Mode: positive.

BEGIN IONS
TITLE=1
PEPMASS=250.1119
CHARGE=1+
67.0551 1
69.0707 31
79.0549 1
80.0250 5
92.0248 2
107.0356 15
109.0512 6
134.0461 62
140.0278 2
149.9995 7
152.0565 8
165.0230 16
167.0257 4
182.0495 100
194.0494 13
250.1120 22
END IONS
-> C11H16N5S+; most likely C11H15N5S as [M+H]+. No structure assigned. Class: Imidazopyrimidines. RT 4.7 min. Collision energy 60.
Peaks: 69.0707 C5H9+ (loss of C6H7N5S); 80.0250 C3H2N3+ (loss of C8H14N2S); 107.0356 C4H3N4+ (loss of C7H13NS); 109.0512 C4H5N4+ (loss of C7H11NS); 134.0461 C5H4N5+ (loss of C6H12S); 165.0230 C6H5N4S+ (loss of C5H11N); 182.0495 C6H8N5S+ (loss of C5H8); 194.0494 C7H8N5S+ (loss of C4H8); 250.1120 precursor
Ranked candidates for C11H15N5S [M+H]+: N-(3-methylbut-2-enyl)-2-methylsulfanyl-7H-purin-6-amine, CSc1nc(NCC=C(C)C)c2[nH]cnc2n1 (34%); other (66%)

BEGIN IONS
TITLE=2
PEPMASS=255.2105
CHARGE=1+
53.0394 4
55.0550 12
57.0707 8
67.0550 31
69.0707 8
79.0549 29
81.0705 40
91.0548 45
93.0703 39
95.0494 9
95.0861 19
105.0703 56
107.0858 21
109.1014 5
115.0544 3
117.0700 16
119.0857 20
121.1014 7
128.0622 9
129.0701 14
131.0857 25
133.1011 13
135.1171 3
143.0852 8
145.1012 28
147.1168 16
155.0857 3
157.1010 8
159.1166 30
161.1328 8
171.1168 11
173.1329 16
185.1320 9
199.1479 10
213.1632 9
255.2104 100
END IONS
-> Ion formula C19H27+; adduct and structure open. RT 4.9 min. Collision energy 60.
Peaks: 53.0394 C4H5+; 55.0550 C4H7+; 57.0707 C4H9+ (loss of C15H18); 67.0550 C5H7+ (loss of C14H20); 69.0707 C5H9+ (loss of C14H18); 79.0549 C6H7+ (loss of C13H20); 81.0705 C6H9+ (loss of C13H18); 91.0548 C7H7+ (loss of C12H20); 93.0703 C7H9+ (loss of C12H18); 95.0861 C7H11+ (loss of C12H16); 105.0703 C8H9+ (loss of C11H18); 107.0858 C8H11+ (loss of C11H16); 109.1014 C8H13+ (loss of C11H14); 115.0544 C9H7+ (loss of C10H20); 117.0700 C9H9+ (loss of C10H18); 119.0857 C9H11+ (loss of C10H16); 121.1014 C9H13+ (loss of C10H14); 128.0622 C10H8+•; 129.0701 C10H9+ (loss of C9H18); 131.0857 C10H11+ (loss of C9H16); 133.1011 C10H13+ (loss of C9H14); 135.1171 C10H15+ (loss of C9H12); 143.0852 C11H11+ (loss of C8H16); 145.1012 C11H13+ (loss of C8H14); 147.1168 C11H15+ (loss of C8H12); 155.0857 C12H11+ (loss of C7H16); 157.1010 C12H13+ (loss of C7H14); 159.1166 C12H15+ (loss of C7H12); 161.1328 C12H17+ (loss of C7H10); 171.1168 C13H15+ (loss of C6H12); 173.1329 C13H17+ (loss of C6H10); 255.2104 precursor

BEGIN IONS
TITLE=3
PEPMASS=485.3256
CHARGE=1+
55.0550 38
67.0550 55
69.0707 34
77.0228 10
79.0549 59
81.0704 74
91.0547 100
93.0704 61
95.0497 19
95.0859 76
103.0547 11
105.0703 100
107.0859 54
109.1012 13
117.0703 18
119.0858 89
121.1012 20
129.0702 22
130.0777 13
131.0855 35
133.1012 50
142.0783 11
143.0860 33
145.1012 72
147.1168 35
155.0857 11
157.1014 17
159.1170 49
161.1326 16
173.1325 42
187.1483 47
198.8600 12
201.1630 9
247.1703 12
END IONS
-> Ion formula C30H45O5+; adduct and structure open. RT 5.2 min. Collision energy 60.
Peaks: 55.0550 C4H7+; 67.0550 C5H7+; 69.0707 C5H9+; 77.0228 C2H5O3+; 79.0549 C6H7+; 81.0704 C6H9+; 91.0547 C7H7+; 93.0704 C7H9+; 95.0497 C6H7O+; 95.0859 C7H11+; 103.0547 C8H7+; 105.0703 C8H9+; 107.0859 C8H11+; 109.1012 C8H13+; 117.0703 C9H9+; 119.0858 C9H11+; 121.1012 C9H13+; 129.0702 C10H9+; 130.0777 C10H10+•; 131.0855 C10H11+; 133.1012 C10H13+; 142.0783 C11H10+•; 143.0860 C11H11+; 145.1012 C11H13+; 147.1168 C11H15+; 155.0857 C12H11+; 157.1014 C12H13+; 159.1170 C12H15+; 161.1326 C12H17+; 173.1325 C13H17+; 187.1483 C14H19+; 247.1703 C16H23O2+

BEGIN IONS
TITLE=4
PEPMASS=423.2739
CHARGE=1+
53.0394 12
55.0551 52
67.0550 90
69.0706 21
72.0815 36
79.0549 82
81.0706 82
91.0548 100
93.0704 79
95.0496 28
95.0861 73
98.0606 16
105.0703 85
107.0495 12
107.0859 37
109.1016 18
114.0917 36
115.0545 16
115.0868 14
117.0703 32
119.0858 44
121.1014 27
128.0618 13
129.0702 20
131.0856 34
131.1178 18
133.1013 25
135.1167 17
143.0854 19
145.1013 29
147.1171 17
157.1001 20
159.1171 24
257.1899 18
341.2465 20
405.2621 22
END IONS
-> Ion formula C24H39O6+; adduct and structure open. RT 5.2 min. Collision energy 60.
Peaks: 53.0394 C4H5+; 55.0551 C4H7+; 67.0550 C5H7+; 69.0706 C5H9+; 79.0549 C6H7+; 81.0706 C6H9+; 91.0548 C7H7+; 93.0704 C7H9+; 95.0496 C6H7O+; 95.0861 C7H11+; 105.0703 C8H9+; 107.0495 C7H7O+; 107.0859 C8H11+; 109.1016 C8H13+; 115.0545 C9H7+; 117.0703 C9H9+; 119.0858 C9H11+; 121.1014 C9H13+; 128.0618 C10H8+•; 129.0702 C10H9+; 131.0856 C10H11+; 133.1013 C10H13+; 135.1167 C10H15+; 143.0854 C11H11+; 145.1013 C11H13+; 147.1171 C11H15+; 159.1171 C12H15+

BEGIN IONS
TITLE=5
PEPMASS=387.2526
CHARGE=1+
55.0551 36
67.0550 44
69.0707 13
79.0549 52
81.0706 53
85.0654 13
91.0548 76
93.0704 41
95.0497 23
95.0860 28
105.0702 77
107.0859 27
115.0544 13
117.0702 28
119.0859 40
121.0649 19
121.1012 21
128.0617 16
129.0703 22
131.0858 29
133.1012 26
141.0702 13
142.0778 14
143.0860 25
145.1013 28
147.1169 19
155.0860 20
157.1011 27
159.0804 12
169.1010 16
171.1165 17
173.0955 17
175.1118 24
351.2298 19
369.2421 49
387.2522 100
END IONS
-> Level 3: C24H34O4 | [M+H]+ | Bufalin or isomer | CC12CCC(O)CC1CCC1C2CCC2(C)C(c3ccc(=O)oc3)CCC12O. RT 5.2 min. Collision energy 60.
Peaks: 67.0550 C5H7+; 79.0549 C6H7+; 81.0706 C6H9+; 91.0548 C7H7+; 93.0704 C7H9+; 95.0860 C7H11+; 105.0702 C8H9+; 107.0859 C8H11+; 115.0544 C9H7+; 117.0702 C9H9+; 119.0859 C9H11+; 121.0649 C8H9O+; 121.1012 C9H13+; 128.0617 C10H8+•; 129.0703 C10H9+; 131.0858 C10H11+; 133.1012 C10H13+; 141.0702 C11H9+; 142.0778 C11H10+•; 143.0860 C11H11+; 145.1013 C11H13+; 147.1169 C11H15+; 155.0860 C12H11+; 157.1011 C12H13+; 169.1010 C13H13+; 387.2522 precursor

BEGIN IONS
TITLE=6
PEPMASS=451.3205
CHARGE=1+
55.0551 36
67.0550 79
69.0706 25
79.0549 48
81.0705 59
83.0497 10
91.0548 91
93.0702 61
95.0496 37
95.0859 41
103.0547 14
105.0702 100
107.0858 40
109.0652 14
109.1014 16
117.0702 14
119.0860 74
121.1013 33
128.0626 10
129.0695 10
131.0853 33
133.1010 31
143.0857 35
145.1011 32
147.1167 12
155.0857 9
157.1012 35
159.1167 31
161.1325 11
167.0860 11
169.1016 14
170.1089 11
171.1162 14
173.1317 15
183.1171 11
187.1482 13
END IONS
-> Ion formula C30H43O3+; adduct and structure open. RT 5.2 min. Collision energy 60.
Peaks: 55.0551 C4H7+; 67.0550 C5H7+; 69.0706 C5H9+; 79.0549 C6H7+; 81.0705 C6H9+; 83.0497 C5H7O+; 91.0548 C7H7+; 93.0702 C7H9+; 95.0496 C6H7O+; 95.0859 C7H11+; 103.0547 C8H7+; 105.0702 C8H9+; 107.0858 C8H11+; 109.0652 C7H9O+; 109.1014 C8H13+; 117.0702 C9H9+; 119.0860 C9H11+; 121.1013 C9H13+; 128.0626 C10H8+•; 129.0695 C10H9+; 131.0853 C10H11+; 133.1010 C10H13+; 143.0857 C11H11+; 145.1011 C11H13+; 147.1167 C11H15+; 155.0857 C12H11+; 157.1012 C12H13+; 159.1167 C12H15+; 161.1325 C12H17+; 167.0860 C13H11+; 169.1016 C13H13+; 170.1089 C13H14+•; 183.1171 C14H15+; 187.1482 C14H19+

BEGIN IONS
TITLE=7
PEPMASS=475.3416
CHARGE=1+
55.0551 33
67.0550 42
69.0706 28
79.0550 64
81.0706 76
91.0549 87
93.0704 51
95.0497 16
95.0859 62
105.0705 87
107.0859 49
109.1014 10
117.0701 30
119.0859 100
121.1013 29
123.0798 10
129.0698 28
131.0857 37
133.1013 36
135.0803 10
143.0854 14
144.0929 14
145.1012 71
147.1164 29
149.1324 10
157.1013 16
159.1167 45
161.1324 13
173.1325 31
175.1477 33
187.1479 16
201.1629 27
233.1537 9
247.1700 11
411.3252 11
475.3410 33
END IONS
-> Ion formula probably C29H47O5+. RT 5.3 min. Collision energy 60.
Peaks: 55.0551 C4H7+; 67.0550 C5H7+; 69.0706 C5H9+; 79.0550 C6H7+; 81.0706 C6H9+; 91.0549 C7H7+; 93.0704 C7H9+; 95.0497 C6H7O+; 95.0859 C7H11+; 105.0705 C8H9+; 107.0859 C8H11+; 109.1014 C8H13+; 117.0701 C9H9+; 119.0859 C9H11+; 121.1013 C9H13+; 129.0698 C10H9+; 131.0857 C10H11+; 133.1013 C10H13+; 135.0803 C9H11O+; 143.0854 C11H11+; 145.1012 C11H13+; 149.1324 C11H17+; 157.1013 C12H13+; 159.1167 C12H15+; 161.1324 C12H17+; 173.1325 C13H17+; 187.1479 C14H19+; 233.1537 C15H21O2+; 247.1700 C16H23O2+; 475.3410 precursor

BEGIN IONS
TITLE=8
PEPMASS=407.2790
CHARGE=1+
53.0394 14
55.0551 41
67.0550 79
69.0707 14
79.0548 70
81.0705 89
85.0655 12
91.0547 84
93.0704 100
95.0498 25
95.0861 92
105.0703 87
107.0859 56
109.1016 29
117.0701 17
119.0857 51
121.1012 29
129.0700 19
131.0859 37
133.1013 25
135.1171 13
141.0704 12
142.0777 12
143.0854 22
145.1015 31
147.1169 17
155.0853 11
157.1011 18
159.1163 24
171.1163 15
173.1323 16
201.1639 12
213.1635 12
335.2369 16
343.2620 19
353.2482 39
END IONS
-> Ion formula C24H39O5+; adduct and structure open. Class: Steroids and steroid derivatives. RT 5.6 min. Collision energy 60.
Peaks: 53.0394 C4H5+; 55.0551 C4H7+; 67.0550 C5H7+; 69.0707 C5H9+; 79.0548 C6H7+; 81.0705 C6H9+; 85.0655 C5H9O+; 91.0547 C7H7+; 93.0704 C7H9+; 95.0498 C6H7O+; 95.0861 C7H11+; 105.0703 C8H9+; 107.0859 C8H11+; 109.1016 C8H13+; 117.0701 C9H9+; 119.0857 C9H11+; 121.1012 C9H13+; 129.0700 C10H9+; 131.0859 C10H11+; 133.1013 C10H13+; 135.1171 C10H15+; 141.0704 C11H9+; 142.0777 C11H10+•; 143.0854 C11H11+; 145.1015 C11H13+; 147.1169 C11H15+; 155.0853 C12H11+; 157.1011 C12H13+; 173.1323 C13H17+; 201.1639 C15H21+; 353.2482 C24H33O2+ (loss of 3 H2O)

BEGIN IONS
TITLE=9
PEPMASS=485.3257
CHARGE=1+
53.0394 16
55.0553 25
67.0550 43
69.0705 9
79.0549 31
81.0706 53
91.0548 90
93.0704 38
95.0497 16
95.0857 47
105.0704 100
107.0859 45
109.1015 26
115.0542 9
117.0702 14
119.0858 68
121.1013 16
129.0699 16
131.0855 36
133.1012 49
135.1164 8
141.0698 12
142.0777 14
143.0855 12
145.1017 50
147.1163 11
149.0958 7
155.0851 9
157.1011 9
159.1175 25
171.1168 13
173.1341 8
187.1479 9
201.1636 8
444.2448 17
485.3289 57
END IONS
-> Ion formula C30H45O5+; adduct and structure open. RT 5.6 min. Collision energy 60.
Peaks: 53.0394 C4H5+; 55.0553 C4H7+; 67.0550 C5H7+; 69.0705 C5H9+; 79.0549 C6H7+; 81.0706 C6H9+; 91.0548 C7H7+; 93.0704 C7H9+; 95.0497 C6H7O+; 95.0857 C7H11+; 105.0704 C8H9+; 107.0859 C8H11+; 109.1015 C8H13+; 115.0542 C9H7+; 117.0702 C9H9+; 119.0858 C9H11+; 121.1013 C9H13+; 129.0699 C10H9+; 131.0855 C10H11+; 133.1012 C10H13+; 135.1164 C10H15+; 141.0698 C11H9+; 142.0777 C11H10+•; 143.0855 C11H11+; 145.1017 C11H13+; 149.0958 C10H13O+; 157.1011 C12H13+; 159.1175 C12H15+; 171.1168 C13H15+; 173.1341 C13H17+; 201.1636 C15H21+; 485.3289 precursor

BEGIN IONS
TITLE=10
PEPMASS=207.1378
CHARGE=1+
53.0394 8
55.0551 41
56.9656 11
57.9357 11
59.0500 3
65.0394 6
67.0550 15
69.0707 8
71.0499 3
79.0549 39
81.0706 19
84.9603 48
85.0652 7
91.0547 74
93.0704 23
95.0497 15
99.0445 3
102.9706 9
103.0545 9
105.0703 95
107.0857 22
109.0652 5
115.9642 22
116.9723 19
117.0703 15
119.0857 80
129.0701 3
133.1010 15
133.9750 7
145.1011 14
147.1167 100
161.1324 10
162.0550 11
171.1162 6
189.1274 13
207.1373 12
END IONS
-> Ion formula C13H19O2+; adduct and structure open. RT 5.7 min. Collision energy 60.
Peaks: 53.0394 C4H5+ (loss of C9H14O2); 55.0551 C4H7+ (loss of C9H12O2); 65.0394 C5H5+ (loss of C8H14O2); 67.0550 C5H7+ (loss of C8H12O2); 69.0707 C5H9+ (loss of C8H10O2); 79.0549 C6H7+ (loss of C7H12O2); 81.0706 C6H9+ (loss of C7H10O2); 85.0652 C5H9O+ (loss of C8H10O); 91.0547 C7H7+ (loss of C6H12O2); 93.0704 C7H9+ (loss of C6H10O2); 95.0497 C6H7O+ (loss of C7H12O); 103.0545 C8H7+ (loss of C5H12O2); 105.0703 C8H9+ (loss of C5H10O2); 107.0857 C8H11+ (loss of C5H8O2); 109.0652 C7H9O+ (loss of C6H10O); 117.0703 C9H9+ (loss of C4H10O2); 119.0857 C9H11+ (loss of C4H8O2); 133.1010 C10H13+ (loss of C3H6O2); 145.1011 C11H13+ (loss of C2H6O2); 147.1167 C11H15+ (loss of C2H4O2); 161.1324 C12H17+ (loss of CH2O2); 189.1274 C13H17O+ (loss of H2O); 207.1373 precursor

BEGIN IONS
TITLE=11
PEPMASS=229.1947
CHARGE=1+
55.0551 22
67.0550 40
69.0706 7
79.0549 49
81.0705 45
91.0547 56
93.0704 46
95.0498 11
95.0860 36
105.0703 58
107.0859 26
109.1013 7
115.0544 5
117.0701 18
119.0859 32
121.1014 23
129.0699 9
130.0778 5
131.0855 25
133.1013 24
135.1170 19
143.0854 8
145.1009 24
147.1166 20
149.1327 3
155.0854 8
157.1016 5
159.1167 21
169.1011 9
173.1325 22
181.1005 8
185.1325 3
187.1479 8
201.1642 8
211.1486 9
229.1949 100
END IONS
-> Ion formula C17H25+; adduct and structure open. RT 5.7 min. Collision energy 60.
Peaks: 55.0551 C4H7+ (loss of C13H18); 67.0550 C5H7+ (loss of C12H18); 69.0706 C5H9+ (loss of C12H16); 79.0549 C6H7+ (loss of C11H18); 81.0705 C6H9+ (loss of C11H16); 91.0547 C7H7+ (loss of C10H18); 93.0704 C7H9+ (loss of C10H16); 95.0860 C7H11+ (loss of C10H14); 105.0703 C8H9+ (loss of C9H16); 107.0859 C8H11+ (loss of C9H14); 109.1013 C8H13+ (loss of C9H12); 115.0544 C9H7+ (loss of C8H18); 117.0701 C9H9+ (loss of C8H16); 119.0859 C9H11+ (loss of C8H14); 121.1014 C9H13+ (loss of C8H12); 129.0699 C10H9+ (loss of C7H16); 131.0855 C10H11+ (loss of C7H14); 133.1013 C10H13+ (loss of C7H12); 135.1170 C10H15+ (loss of C7H10); 143.0854 C11H11+ (loss of C6H14); 145.1009 C11H13+ (loss of C6H12); 147.1166 C11H15+ (loss of C6H10); 149.1327 C11H17+ (loss of C6H8); 157.1016 C12H13+ (loss of C5H12); 159.1167 C12H15+ (loss of C5H10); 173.1325 C13H17+ (loss of C4H8); 185.1325 C14H17+ (loss of C3H8); 187.1479 C14H19+ (loss of C3H6); 201.1642 C15H21+ (loss of C2H4); 229.1949 precursor

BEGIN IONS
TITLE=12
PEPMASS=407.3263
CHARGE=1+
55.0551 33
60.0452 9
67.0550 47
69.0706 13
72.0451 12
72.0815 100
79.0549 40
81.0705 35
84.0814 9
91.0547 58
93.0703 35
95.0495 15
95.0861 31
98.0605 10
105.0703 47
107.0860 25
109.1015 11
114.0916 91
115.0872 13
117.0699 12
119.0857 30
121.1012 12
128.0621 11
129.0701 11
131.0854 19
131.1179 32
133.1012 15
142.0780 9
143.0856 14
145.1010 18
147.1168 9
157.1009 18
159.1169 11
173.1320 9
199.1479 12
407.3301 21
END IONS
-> Precursor ion composition C24H43N2O3+; no structure assigned. RT 5.8 min. Collision energy 60.
Peaks: 55.0551 C4H7+; 60.0452 C2H6NO+; 67.0550 C5H7+; 69.0706 C5H9+; 72.0451 C3H6NO+; 72.0815 C4H10N+; 79.0549 C6H7+; 81.0705 C6H9+; 84.0814 C5H10N+; 91.0547 C7H7+; 93.0703 C7H9+; 95.0495 C6H7O+; 95.0861 C7H11+; 98.0605 C5H8NO+; 105.0703 C8H9+; 107.0860 C8H11+; 109.1015 C8H13+; 114.0916 C6H12NO+; 115.0872 C5H11N2O+; 117.0699 C9H9+; 119.0857 C9H11+; 121.1012 C9H13+; 128.0621 C10H8+•; 129.0701 C10H9+; 131.0854 C10H11+; 131.1179 C6H15N2O+; 133.1012 C10H13+; 143.0856 C11H11+; 145.1010 C11H13+; 147.1168 C11H15+; 157.1009 C12H13+; 159.1169 C12H15+; 407.3301 precursor

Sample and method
Sample origin: Rattus norvegicus
Mass spectrometer: Thermo Q Exactive Orbitrap
Dose: 100 mg/kg body weight
Health: CCl4-induced liver fibrosis
Material: feces
Time: 2 weeks
This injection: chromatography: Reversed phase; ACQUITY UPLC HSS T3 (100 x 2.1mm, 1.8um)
Study: Bashaga Mongolian medicine anti-liver based on ' intestinal flora-tryptophan metabolism-liver axis ' Study on the mechanism of fiber action
